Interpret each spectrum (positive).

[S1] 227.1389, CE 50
58.065 <706>(C3H8N+) 68.049 <889>(C4H6N+) 70.065 <1000>(C4H8N+) 82.065 <495>(C5H8N+) 86.060 <621>(C4H8NO+) 86.096 <652>(C5H12N+) 88.008 <489> 140.975 <439> 153.139 <750>(C9H17N2+ loss of C2H2O3) 181.133 <708>(C10H17N2O+ loss of CH2O2)
Assignment: C11H19N2O3+; most likely C11H18N2O3 as [M+H]+. No structure assigned. Likely class: Carboxylic acids and derivatives. Estimated probability 0.95. Observed at 0.4 min.
Possible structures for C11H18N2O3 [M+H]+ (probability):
- 0.12 cyclo(L-Leu-L-4-Hyp), CC(C)CC1NC(=O)C2CC(O)CN2C1=O
- 0.10 CC(C)CC1NC(=O)C2C(O)CCN2C1=O
- 0.07 CCC(C)C1NC(=O)C2C(O)CCN2C1=O
- 0.04 CCC(C)C1NC(=O)C2CCC(O)N2C1=O
- 0.04 Staphyloamide A, CCC(C)C1NC(=O)C2(O)CCCN2C1=O
- 0.63 something else

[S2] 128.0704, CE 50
46.028 <148>(CH4NO+ loss of C5H6O) 55.054 <407>(C4H7+ loss of C2H3NO2) 70.065 <557>(C4H8N+ loss of C2H2O2) 82.065 <1000>(C5H8N+ loss of CH2O2) 100.076 <688>(C5H10NO+ loss of CO) 128.070 <498>(precursor)
Assignment: C6H10NO2+; most likely C6H9NO2 as [M+H]+. No structure assigned. Estimated probability 0.79. Observed at 0.4 min.

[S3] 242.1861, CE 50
84.081 <663>(C5H10N+) 85.040 <394>(C3H5N2O+) 86.096 <552>(C5H12N+) 113.108 <205>(C6H13N2+) 119.947 <177> 141.102 <509>(C7H13N2O+) 182.076 <217> 220.796 <218> 225.160 <1000>(C12H21N2O2+ loss of NH3) 242.189 <225>
Assignment: C12H24N3O2+; most likely C12H23N3O2 as [M+H]+. No structure assigned. Estimated probability 0.72. Observed at 0.4 min.
Possible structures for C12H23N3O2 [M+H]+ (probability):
- 0.34 3-(4-aminobutyl)-6-(2-methylpropyl)piperazine-2,5-dione, CC(C)CC1NC(=O)C(CCCCN)NC1=O
- 0.12 3-(4-aminobutyl)-6-[(2S)-butan-2-yl]piperazine-2,5-dione, CCC(C)C1NC(=O)C(CCCCN)NC1=O (in silico)
- 0.54 something else

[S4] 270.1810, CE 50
84.081 <889>(C5H10N+) 112.076 <776>(C6H10NO+) 135.909 <276> 141.103 <523>(C7H13N2O+) 197.164 <305>(C11H21N2O+ loss of C2H3NO2) 211.144 <637>(C11H19N2O2+ loss of C2H5NO) 225.160 <1000>(C12H21N2O2+ loss of CH3NO)
Assignment: Ion formula C13H24N3O3+; adduct and structure open. Estimated probability 0.94. Observed at 0.4 min.

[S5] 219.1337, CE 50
60.044 <514>(C2H6NO+) 74.060 <1000>(C3H8NO+) 86.096 <566>(C5H12N+) 132.103 <308>
Assignment: C9H19N2O4+; most likely C9H18N2O4 as [M+H]+. No structure assigned. Likely class: Carboxylic acids and derivatives. Estimated probability 1.00. Observed at 0.4 min.

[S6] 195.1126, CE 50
70.065 <1000>(C4H8N+) 98.060 <510>(C5H8NO+ loss of C5H7NO) 195.113 <530>(precursor)
Assignment: Ion formula C10H15N2O2+; adduct and structure open. Estimated probability 1.00. Observed at 0.4 min.

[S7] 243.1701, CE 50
56.050 <136>(C3H6N+) 70.065 <219>(C4H8N+) 84.045 <146>(C4H6NO+) 84.081 <427>(C5H10N+) 86.096 <281>(C5H12N+) 98.060 <357>(C5H8NO+) 98.096 <1000>(C6H12N+) 101.013 <140> 165.881 <134> 187.007 <135>
Assignment: Ion formula C12H23N2O3+; adduct and structure open. Estimated probability 0.96. Observed at 0.4 min.

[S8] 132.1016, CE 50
41.038 <71>(C3H5+ loss of C3H9NO2) 44.049 <117>(C2H6N+ loss of C4H8O2) 56.049 <196>(C3H6N+ loss of C3H8O2) 57.033 <535>(C3H5O+ loss of C3H9NO) 58.029 <183>(C2H4NO+ loss of C4H10O) 58.065 <73>(C3H8N+ loss of C3H6O2) 68.050 <89>(C4H6N+ loss of C2H8O2) 69.034 <53>(C4H5O+ loss of C2H9NO) 69.070 <68>(C5H9+ loss of CH5NO2) 84.044 <102>(C4H6NO+ loss of C2H8O) 86.060 <93>(C4H8NO+ loss of C2H6O) 86.096 <1000>(C5H12N+ loss of CH2O2) 114.055 <50> 132.101 <30>(precursor)
Assignment: Ion formula C6H14NO2+; adduct and structure open. Likely class: Carboxylic acids and derivatives. Possibly formed in the source. Estimated probability 1.00. Observed at 0.4 min.

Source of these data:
Organism or sample type: Escherichia coli
Mass spectrometer: Thermo Orbitrap Exploris 240
Sample metadata: treatment: untreated growth control; time: 2 h; strain: clinical isolate; material: culture supernatant; sample source: E coli bacteria medium supernatant; timepoint: 2h
Project: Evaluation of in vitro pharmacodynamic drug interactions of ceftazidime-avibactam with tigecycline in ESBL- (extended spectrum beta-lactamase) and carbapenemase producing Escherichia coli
